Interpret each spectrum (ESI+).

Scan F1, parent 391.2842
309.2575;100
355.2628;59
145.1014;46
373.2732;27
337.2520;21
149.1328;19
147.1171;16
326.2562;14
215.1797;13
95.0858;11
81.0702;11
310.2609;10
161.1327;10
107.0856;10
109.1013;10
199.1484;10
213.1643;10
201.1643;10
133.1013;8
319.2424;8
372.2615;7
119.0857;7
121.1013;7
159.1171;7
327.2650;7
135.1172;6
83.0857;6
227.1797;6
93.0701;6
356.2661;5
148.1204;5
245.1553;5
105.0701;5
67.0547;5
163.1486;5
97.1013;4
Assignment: [M+H]+, C24H38O4, CC(CCC(=O)O)C1CCC2C3CCC4CC(O)CCC4(C)C3CC(=O)C12C, 12-Ketolithocholic acid [level 2]. (Lipids and lipid-like molecules / Steroids and steroid derivatives). Observed at 287 s.
Peaks:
373.2732: C24H37O3+
355.2628: C24H35O2+
337.2520: C24H33O+
319.2424: C24H31+
309.2575: C23H33+
227.1797: C17H23+
215.1797: C16H23+
213.1643: C16H21+
201.1643: C15H21+
199.1484: C15H19+
163.1486: C12H19+
161.1327: C12H17+
159.1171: C12H15+
149.1328: C11H17+
147.1171: C11H15+
145.1014: C11H13+
135.1172: C10H15+
119.0857: C9H11+
109.1013: C8H13+
107.0856: C8H11+
105.0701: C8H9+
95.0858: C7H11+
93.0701: C7H9+
83.0857: C6H11+
81.0702: C6H9+
67.0547: C5H7+

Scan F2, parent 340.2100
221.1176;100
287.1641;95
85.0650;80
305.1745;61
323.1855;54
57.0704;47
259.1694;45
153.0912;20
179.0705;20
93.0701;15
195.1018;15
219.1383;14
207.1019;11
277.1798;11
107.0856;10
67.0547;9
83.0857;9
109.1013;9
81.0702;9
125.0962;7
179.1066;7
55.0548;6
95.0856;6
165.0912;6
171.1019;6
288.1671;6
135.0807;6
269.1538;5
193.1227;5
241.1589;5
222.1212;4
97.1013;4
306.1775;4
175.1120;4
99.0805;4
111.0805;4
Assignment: Likely formula C18H26O5 ([M+NH4]+, ion C18H30NO5+). Observed at 292 s.
Peaks:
323.1855: C18H27O5+
305.1745: C18H25O4+
287.1641: C18H23O3+
277.1798: C17H25O3+
269.1538: C18H21O2+
259.1694: C17H23O2+
241.1589: C17H21O+
221.1176: C13H17O3+
219.1383: C14H19O2+
207.1019: C12H15O3+
195.1018: C11H15O3+
193.1227: C12H17O2+
179.1066: C11H15O2+
179.0705: C10H11O3+
171.1019: C9H15O3+
165.0912: C10H13O2+
153.0912: C9H13O2+
135.0807: C9H11O+
109.1013: C8H13+
107.0856: C8H11+
97.1013: C7H13+
95.0856: C7H11+
93.0701: C7H9+
85.0650: C5H9O+
83.0857: C6H11+
81.0702: C6H9+
67.0547: C5H7+
57.0704: C4H9+
55.0548: C4H7+

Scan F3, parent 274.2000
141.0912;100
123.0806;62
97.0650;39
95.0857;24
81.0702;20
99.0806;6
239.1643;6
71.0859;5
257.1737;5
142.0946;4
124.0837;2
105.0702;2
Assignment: Likely formula C14H24O4 ([M+NH4]+, ion C14H28NO4+). Observed at 282 s.
Peaks:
239.1643: C14H23O3+
141.0912: C8H13O2+
99.0806: C6H11O+
97.0650: C6H9O+
95.0857: C7H11+
81.0702: C6H9+
71.0859: C5H11+

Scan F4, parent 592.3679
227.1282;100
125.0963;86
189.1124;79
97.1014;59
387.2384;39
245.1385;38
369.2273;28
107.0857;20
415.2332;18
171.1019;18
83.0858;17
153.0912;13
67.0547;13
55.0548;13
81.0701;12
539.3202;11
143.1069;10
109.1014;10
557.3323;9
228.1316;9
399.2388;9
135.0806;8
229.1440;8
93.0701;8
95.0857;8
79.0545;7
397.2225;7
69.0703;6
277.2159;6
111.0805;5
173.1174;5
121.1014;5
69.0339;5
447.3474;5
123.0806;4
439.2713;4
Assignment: Likely formula C29H50O11 ([M+NH4]+, ion C29H54NO11+). Observed at 288 s.
Peaks:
557.3323: C29H49O10+
539.3202: C29H47O9+
447.3474: C28H47O4+
415.2332: C21H35O8+
399.2388: C21H35O7+
387.2384: C20H35O7+
369.2273: C20H33O6+
277.2159: C18H29O2+
245.1385: C12H21O5+
229.1440: C12H21O4+
227.1282: C12H19O4+
189.1124: C9H17O4+
173.1174: C9H17O3+
171.1019: C9H15O3+
153.0912: C9H13O2+
143.1069: C8H15O2+
135.0806: C9H11O+
111.0805: C7H11O+
109.1014: C8H13+
107.0857: C8H11+
97.1014: C7H13+
95.0857: C7H11+
93.0701: C7H9+
83.0858: C6H11+
81.0701: C6H9+
79.0545: C6H7+
69.0703: C5H9+
69.0339: C4H5O+
67.0547: C5H7+
55.0548: C4H7+

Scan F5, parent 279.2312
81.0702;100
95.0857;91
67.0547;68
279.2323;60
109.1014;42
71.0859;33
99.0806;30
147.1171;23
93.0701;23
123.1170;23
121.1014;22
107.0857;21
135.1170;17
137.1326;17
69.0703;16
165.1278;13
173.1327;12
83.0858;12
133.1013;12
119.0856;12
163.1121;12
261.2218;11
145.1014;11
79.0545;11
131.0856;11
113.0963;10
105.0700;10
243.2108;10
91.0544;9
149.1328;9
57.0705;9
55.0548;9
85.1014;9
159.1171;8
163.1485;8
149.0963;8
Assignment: Ion formula C18H31O2+; adduct and structure open. Likely class: Fatty Acyls. Observed at 284 s.
Peaks:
279.2323: C18H31O2+ precursor
261.2218: C18H29O+
243.2108: C18H27+
165.1278: C11H17O+
163.1485: C12H19+
163.1121: C11H15O+
149.1328: C11H17+
149.0963: C10H13O+
147.1171: C11H15+
145.1014: C11H13+
137.1326: C10H17+
135.1170: C10H15+
131.0856: C10H11+
123.1170: C9H15+
119.0856: C9H11+
113.0963: C7H13O+
109.1014: C8H13+
107.0857: C8H11+
105.0700: C8H9+
99.0806: C6H11O+
95.0857: C7H11+
93.0701: C7H9+
91.0544: C7H7+
85.1014: C6H13+
83.0858: C6H11+
81.0702: C6H9+
79.0545: C6H7+
71.0859: C5H11+
69.0703: C5H9+
67.0547: C5H7+
57.0705: C4H9+
55.0548: C4H7+

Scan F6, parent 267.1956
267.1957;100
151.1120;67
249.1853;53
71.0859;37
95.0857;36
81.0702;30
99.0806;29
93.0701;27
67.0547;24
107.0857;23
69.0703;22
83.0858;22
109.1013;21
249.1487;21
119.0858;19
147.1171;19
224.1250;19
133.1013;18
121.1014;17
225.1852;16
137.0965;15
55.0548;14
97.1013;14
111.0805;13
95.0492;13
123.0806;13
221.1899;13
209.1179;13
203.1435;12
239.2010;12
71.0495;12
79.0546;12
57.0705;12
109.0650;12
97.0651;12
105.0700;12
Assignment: Level 3: related to FA 18:3;O, with -C2H4 (-28.0313 Da). Formula C16H26O3, [M+H]+. The link is tentative. Observed at 281 s.
Peaks:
267.1957: C16H27O3+ precursor
249.1853: C16H25O2+
151.1120: C10H15O+
147.1171: C11H15+
137.0965: C9H13O+
119.0858: C9H11+
109.1013: C8H13+
109.0650: C7H9O+
107.0857: C8H11+
105.0700: C8H9+
99.0806: C6H11O+
97.1013: C7H13+
97.0651: C6H9O+
95.0857: C7H11+
95.0492: C6H7O+
93.0701: C7H9+
83.0858: C6H11+
81.0702: C6H9+
79.0546: C6H7+
71.0859: C5H11+
71.0495: C4H7O+
69.0703: C5H9+
67.0547: C5H7+
57.0705: C4H9+
55.0548: C4H7+

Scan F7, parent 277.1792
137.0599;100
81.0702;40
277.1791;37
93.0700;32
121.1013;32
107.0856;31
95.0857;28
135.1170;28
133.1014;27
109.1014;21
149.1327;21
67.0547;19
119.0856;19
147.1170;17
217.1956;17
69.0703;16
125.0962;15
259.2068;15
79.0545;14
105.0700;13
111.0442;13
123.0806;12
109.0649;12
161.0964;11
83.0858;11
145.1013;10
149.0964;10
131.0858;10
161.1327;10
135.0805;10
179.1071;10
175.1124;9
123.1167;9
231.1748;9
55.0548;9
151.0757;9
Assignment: Ion formula C17H25O3+; adduct and structure open. Observed at 265 s.
Peaks:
277.1791: C17H25O3+ precursor
231.1748: C16H23O+
179.1071: C11H15O2+
175.1124: C12H15O+
161.1327: C12H17+
161.0964: C11H13O+
151.0757: C9H11O2+
149.1327: C11H17+
149.0964: C10H13O+
147.1170: C11H15+
145.1013: C11H13+
137.0599: C8H9O2+
135.1170: C10H15+
135.0805: C9H11O+
131.0858: C10H11+
123.1167: C9H15+
119.0856: C9H11+
111.0442: C6H7O2+
109.1014: C8H13+
109.0649: C7H9O+
107.0856: C8H11+
105.0700: C8H9+
95.0857: C7H11+
93.0700: C7H9+
83.0858: C6H11+
81.0702: C6H9+
79.0545: C6H7+
69.0703: C5H9+
67.0547: C5H7+
55.0548: C4H7+

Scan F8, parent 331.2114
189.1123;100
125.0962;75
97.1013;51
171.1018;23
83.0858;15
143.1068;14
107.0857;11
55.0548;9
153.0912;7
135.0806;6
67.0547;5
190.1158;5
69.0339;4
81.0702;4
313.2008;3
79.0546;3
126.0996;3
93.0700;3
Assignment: Likely formula C17H30O6 ([M+H]+, ion C17H31O6+). Observed at 265 s.
Candidates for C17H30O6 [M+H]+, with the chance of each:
O=C(O)CCCCCCCOC(=O)CCCCCCCC(=O)O (in silico) 0.10
other 0.90
Peaks:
189.1123: C9H17O4+
171.1018: C9H15O3+
153.0912: C9H13O2+
143.1068: C8H15O2+
135.0806: C9H11O+
107.0857: C8H11+
97.1013: C7H13+
83.0858: C6H11+
69.0339: C4H5O+
67.0547: C5H7+
55.0548: C4H7+

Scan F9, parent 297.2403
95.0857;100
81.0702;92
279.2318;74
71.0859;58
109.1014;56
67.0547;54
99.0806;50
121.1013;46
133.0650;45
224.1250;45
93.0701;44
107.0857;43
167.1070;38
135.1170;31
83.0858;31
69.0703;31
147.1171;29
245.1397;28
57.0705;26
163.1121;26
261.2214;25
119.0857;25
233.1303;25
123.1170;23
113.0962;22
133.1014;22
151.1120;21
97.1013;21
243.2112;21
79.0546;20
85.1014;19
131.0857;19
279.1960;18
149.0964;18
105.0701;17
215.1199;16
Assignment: Ion formula C18H33O3+; adduct and structure open. Observed at 286 s.
Peaks:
279.2318: C18H31O2+
261.2214: C18H29O+
243.2112: C18H27+
167.1070: C10H15O2+
163.1121: C11H15O+
151.1120: C10H15O+
149.0964: C10H13O+
147.1171: C11H15+
135.1170: C10H15+
133.0650: C9H9O+
131.0857: C10H11+
123.1170: C9H15+
119.0857: C9H11+
113.0962: C7H13O+
109.1014: C8H13+
107.0857: C8H11+
105.0701: C8H9+
99.0806: C6H11O+
97.1013: C7H13+
95.0857: C7H11+
93.0701: C7H9+
85.1014: C6H13+
83.0858: C6H11+
81.0702: C6H9+
79.0546: C6H7+
71.0859: C5H11+
69.0703: C5H9+
67.0547: C5H7+
57.0705: C4H9+

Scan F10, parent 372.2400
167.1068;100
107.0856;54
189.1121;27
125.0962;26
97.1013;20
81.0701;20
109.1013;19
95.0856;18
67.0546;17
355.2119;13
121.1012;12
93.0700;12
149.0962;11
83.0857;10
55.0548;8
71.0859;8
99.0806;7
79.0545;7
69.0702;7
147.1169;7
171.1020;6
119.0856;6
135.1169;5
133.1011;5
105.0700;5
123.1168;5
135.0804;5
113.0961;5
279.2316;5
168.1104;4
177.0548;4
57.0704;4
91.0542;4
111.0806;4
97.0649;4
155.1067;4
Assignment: Likely formula C19H30O6 ([M+NH4]+, ion C19H34NO6+). Observed at 263 s.
Peaks:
355.2119: C19H31O6+
279.2316: C18H31O2+
189.1121: C9H17O4+
177.0548: C10H9O3+
171.1020: C9H15O3+
167.1068: C10H15O2+
149.0962: C10H13O+
147.1169: C11H15+
135.1169: C10H15+
135.0804: C9H11O+
123.1168: C9H15+
119.0856: C9H11+
113.0961: C7H13O+
111.0806: C7H11O+
109.1013: C8H13+
107.0856: C8H11+
105.0700: C8H9+
99.0806: C6H11O+
97.1013: C7H13+
97.0649: C6H9O+
95.0856: C7H11+
93.0700: C7H9+
91.0542: C7H7+
83.0857: C6H11+
81.0701: C6H9+
79.0545: C6H7+
71.0859: C5H11+
69.0702: C5H9+
67.0546: C5H7+
57.0704: C4H9+
55.0548: C4H7+

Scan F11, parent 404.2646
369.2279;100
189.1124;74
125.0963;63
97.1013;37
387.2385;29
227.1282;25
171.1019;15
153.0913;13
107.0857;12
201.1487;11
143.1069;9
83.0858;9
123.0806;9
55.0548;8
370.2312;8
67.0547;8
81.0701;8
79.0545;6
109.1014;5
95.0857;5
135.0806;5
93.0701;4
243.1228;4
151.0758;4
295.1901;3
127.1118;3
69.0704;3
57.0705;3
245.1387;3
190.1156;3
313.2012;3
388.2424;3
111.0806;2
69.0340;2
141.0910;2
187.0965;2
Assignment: Likely formula C20H34O7 ([M+NH4]+, ion C20H38NO7+). Observed at 294 s.
Peaks:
387.2385: C20H35O7+
369.2279: C20H33O6+
227.1282: C12H19O4+
201.1487: C11H21O3+
189.1124: C9H17O4+
171.1019: C9H15O3+
153.0913: C9H13O2+
143.1069: C8H15O2+
135.0806: C9H11O+
109.1014: C8H13+
107.0857: C8H11+
97.1013: C7H13+
95.0857: C7H11+
93.0701: C7H9+
83.0858: C6H11+
81.0701: C6H9+
79.0545: C6H7+
67.0547: C5H7+
55.0548: C4H7+

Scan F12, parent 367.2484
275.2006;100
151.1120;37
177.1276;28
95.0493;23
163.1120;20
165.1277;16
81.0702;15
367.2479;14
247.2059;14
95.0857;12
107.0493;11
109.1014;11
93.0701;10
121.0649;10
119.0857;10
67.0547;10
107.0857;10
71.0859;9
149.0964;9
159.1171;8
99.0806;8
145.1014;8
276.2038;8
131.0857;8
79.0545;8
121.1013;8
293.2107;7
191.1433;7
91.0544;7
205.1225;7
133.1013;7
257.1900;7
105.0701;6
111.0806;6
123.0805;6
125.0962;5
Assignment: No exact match. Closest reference: FA 18:2;O3 ([M+H-H2O]+ 311.2217), shifted by +56.0262 (+C3H4O). Ion formula C21H35O5+. The formula is firmer than the structure. Observed at 292 s.
Peaks:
367.2479: C21H35O5+ precursor
293.2107: C18H29O3+
275.2006: C18H27O2+
257.1900: C18H25O+
205.1225: C13H17O2+
191.1433: C13H19O+
177.1276: C12H17O+
165.1277: C11H17O+
163.1120: C11H15O+
159.1171: C12H15+
151.1120: C10H15O+
149.0964: C10H13O+
145.1014: C11H13+
131.0857: C10H11+
119.0857: C9H11+
111.0806: C7H11O+
109.1014: C8H13+
107.0857: C8H11+
105.0701: C8H9+
95.0857: C7H11+
95.0493: C6H7O+
93.0701: C7H9+
91.0544: C7H7+
81.0702: C6H9+
79.0545: C6H7+
67.0547: C5H7+

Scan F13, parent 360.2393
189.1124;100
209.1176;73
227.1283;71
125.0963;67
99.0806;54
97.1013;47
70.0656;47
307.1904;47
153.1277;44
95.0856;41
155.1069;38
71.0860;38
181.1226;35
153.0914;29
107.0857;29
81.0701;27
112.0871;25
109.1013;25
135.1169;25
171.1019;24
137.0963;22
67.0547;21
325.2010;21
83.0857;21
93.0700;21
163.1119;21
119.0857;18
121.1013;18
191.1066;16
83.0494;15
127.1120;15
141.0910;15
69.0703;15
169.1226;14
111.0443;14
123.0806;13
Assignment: Ion formula C18H34NO6+; adduct and structure open. Observed at 268 s.
Peaks:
325.2010: C18H29O5+
307.1904: C18H27O4+
227.1283: C12H19O4+
191.1066: C12H15O2+
189.1124: C9H17O4+
181.1226: C11H17O2+
171.1019: C9H15O3+
169.1226: C10H17O2+
163.1119: C11H15O+
155.1069: C9H15O2+
153.1277: C10H17O+
153.0914: C9H13O2+
141.0910: C8H13O2+
137.0963: C9H13O+
135.1169: C10H15+
127.1120: C8H15O+
119.0857: C9H11+
111.0443: C6H7O2+
109.1013: C8H13+
107.0857: C8H11+
99.0806: C6H11O+
97.1013: C7H13+
95.0856: C7H11+
93.0700: C7H9+
83.0857: C6H11+
83.0494: C5H7O+
81.0701: C6H9+
71.0860: C5H11+
69.0703: C5H9+
67.0547: C5H7+

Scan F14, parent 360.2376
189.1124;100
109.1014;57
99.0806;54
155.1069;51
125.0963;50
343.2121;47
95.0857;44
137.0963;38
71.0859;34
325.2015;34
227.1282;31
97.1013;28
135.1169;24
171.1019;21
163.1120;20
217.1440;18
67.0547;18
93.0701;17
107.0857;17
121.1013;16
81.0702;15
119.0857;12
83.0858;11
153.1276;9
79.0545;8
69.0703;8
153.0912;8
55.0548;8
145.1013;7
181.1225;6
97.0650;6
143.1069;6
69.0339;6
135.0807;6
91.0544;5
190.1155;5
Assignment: Likely formula C18H30O6 ([M+NH4]+, ion C18H34NO6+). Observed at 293 s.
Peaks:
343.2121: C18H31O6+
325.2015: C18H29O5+
227.1282: C12H19O4+
217.1440: C11H21O4+
189.1124: C9H17O4+
181.1225: C11H17O2+
171.1019: C9H15O3+
163.1120: C11H15O+
155.1069: C9H15O2+
153.1276: C10H17O+
153.0912: C9H13O2+
145.1013: C11H13+
143.1069: C8H15O2+
137.0963: C9H13O+
135.1169: C10H15+
135.0807: C9H11O+
119.0857: C9H11+
109.1014: C8H13+
107.0857: C8H11+
99.0806: C6H11O+
97.1013: C7H13+
97.0650: C6H9O+
95.0857: C7H11+
93.0701: C7H9+
91.0544: C7H7+
83.0858: C6H11+
81.0702: C6H9+
79.0545: C6H7+
71.0859: C5H11+
69.0703: C5H9+
69.0339: C4H5O+
67.0547: C5H7+
55.0548: C4H7+

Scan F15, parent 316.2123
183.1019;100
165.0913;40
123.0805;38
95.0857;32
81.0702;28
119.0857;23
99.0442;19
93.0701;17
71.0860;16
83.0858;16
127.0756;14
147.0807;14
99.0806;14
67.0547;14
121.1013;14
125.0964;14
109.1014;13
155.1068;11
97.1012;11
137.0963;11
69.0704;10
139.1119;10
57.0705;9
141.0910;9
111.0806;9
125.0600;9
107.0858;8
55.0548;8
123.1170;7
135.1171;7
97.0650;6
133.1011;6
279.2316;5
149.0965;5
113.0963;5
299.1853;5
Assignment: Ion formula C16H30NO5+; adduct and structure open. Observed at 269 s.
Peaks:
299.1853: C16H27O5+
183.1019: C10H15O3+
165.0913: C10H13O2+
155.1068: C9H15O2+
149.0965: C10H13O+
147.0807: C10H11O+
141.0910: C8H13O2+
139.1119: C9H15O+
137.0963: C9H13O+
135.1171: C10H15+
127.0756: C7H11O2+
125.0600: C7H9O2+
123.1170: C9H15+
119.0857: C9H11+
113.0963: C7H13O+
111.0806: C7H11O+
109.1014: C8H13+
107.0858: C8H11+
99.0806: C6H11O+
99.0442: C5H7O2+
97.1012: C7H13+
97.0650: C6H9O+
95.0857: C7H11+
93.0701: C7H9+
83.0858: C6H11+
81.0702: C6H9+
71.0860: C5H11+
69.0704: C5H9+
67.0547: C5H7+
57.0705: C4H9+
55.0548: C4H7+

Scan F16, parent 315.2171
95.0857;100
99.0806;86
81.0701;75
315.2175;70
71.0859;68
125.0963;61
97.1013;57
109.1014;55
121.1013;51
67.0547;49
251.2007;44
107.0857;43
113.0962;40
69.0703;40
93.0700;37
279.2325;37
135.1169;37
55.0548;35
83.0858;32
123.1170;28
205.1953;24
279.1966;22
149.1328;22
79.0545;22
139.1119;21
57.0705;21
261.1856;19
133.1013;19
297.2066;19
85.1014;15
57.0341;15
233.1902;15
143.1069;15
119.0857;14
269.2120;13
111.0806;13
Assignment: Likely formula C17H30O5 ([M+H]+, ion C17H31O5+). Observed at 280 s.
Peaks:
315.2175: C17H31O5+ precursor
297.2066: C17H29O4+
279.1966: C17H27O3+
269.2120: C16H29O3+
261.1856: C17H25O2+
251.2007: C16H27O2+
233.1902: C16H25O+
205.1953: C15H25+
149.1328: C11H17+
143.1069: C8H15O2+
139.1119: C9H15O+
135.1169: C10H15+
123.1170: C9H15+
119.0857: C9H11+
113.0962: C7H13O+
111.0806: C7H11O+
109.1014: C8H13+
107.0857: C8H11+
99.0806: C6H11O+
97.1013: C7H13+
95.0857: C7H11+
93.0700: C7H9+
85.1014: C6H13+
83.0858: C6H11+
81.0701: C6H9+
79.0545: C6H7+
71.0859: C5H11+
69.0703: C5H9+
67.0547: C5H7+
57.0705: C4H9+
57.0341: C3H5O+
55.0548: C4H7+

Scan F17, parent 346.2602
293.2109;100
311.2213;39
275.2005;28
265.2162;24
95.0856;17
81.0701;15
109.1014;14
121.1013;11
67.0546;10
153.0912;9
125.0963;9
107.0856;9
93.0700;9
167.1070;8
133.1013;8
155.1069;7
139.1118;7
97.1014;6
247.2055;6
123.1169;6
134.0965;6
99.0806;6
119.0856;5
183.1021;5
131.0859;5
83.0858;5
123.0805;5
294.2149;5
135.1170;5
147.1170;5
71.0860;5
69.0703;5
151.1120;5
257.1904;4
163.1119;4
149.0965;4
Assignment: Likely formula C18H32O5 ([M+NH4]+, ion C18H36NO5+). Likely class: Fatty Acyls. Observed at 274 s.
Peaks:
311.2213: C18H31O4+
293.2109: C18H29O3+
275.2005: C18H27O2+
265.2162: C17H29O2+
257.1904: C18H25O+
247.2055: C17H27O+
183.1021: C10H15O3+
167.1070: C10H15O2+
163.1119: C11H15O+
155.1069: C9H15O2+
153.0912: C9H13O2+
151.1120: C10H15O+
149.0965: C10H13O+
147.1170: C11H15+
139.1118: C9H15O+
135.1170: C10H15+
131.0859: C10H11+
123.1169: C9H15+
119.0856: C9H11+
109.1014: C8H13+
107.0856: C8H11+
99.0806: C6H11O+
97.1014: C7H13+
95.0856: C7H11+
93.0700: C7H9+
83.0858: C6H11+
81.0701: C6H9+
71.0860: C5H11+
69.0703: C5H9+
67.0546: C5H7+

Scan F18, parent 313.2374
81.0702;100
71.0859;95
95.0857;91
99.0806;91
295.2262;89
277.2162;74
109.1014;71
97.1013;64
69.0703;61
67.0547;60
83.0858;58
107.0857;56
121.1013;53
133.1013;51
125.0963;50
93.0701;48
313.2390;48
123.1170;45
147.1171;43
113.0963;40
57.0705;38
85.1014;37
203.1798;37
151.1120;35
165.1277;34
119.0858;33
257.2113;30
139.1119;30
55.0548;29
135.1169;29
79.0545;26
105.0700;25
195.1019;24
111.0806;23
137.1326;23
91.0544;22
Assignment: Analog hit: FA 18:3;O | [M+H]+ | delta +18.0106 | +H2O. Ion formula C18H33O4+. Likely change: water added: a hydrated form, or a less dehydrated ion of the same compound. The link is tentative. Observed at 291 s.
Peaks:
313.2390: C18H33O4+ precursor
295.2262: C18H31O3+
277.2162: C18H29O2+
165.1277: C11H17O+
151.1120: C10H15O+
147.1171: C11H15+
139.1119: C9H15O+
135.1169: C10H15+
123.1170: C9H15+
119.0858: C9H11+
113.0963: C7H13O+
111.0806: C7H11O+
109.1014: C8H13+
107.0857: C8H11+
105.0700: C8H9+
99.0806: C6H11O+
97.1013: C7H13+
95.0857: C7H11+
93.0701: C7H9+
91.0544: C7H7+
85.1014: C6H13+
83.0858: C6H11+
81.0702: C6H9+
79.0545: C6H7+
71.0859: C5H11+
69.0703: C5H9+
67.0547: C5H7+
57.0705: C4H9+
55.0548: C4H7+

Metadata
Species: Homo sapiens
Mass spectrometer: Q Exactive
Method: C18 positive ESI, Q Exactive
Material: feces
Extract: ethanol-water (9:1)
Clinical group: healthy
Project: Amerindians UrbanizationGradient
MassIVE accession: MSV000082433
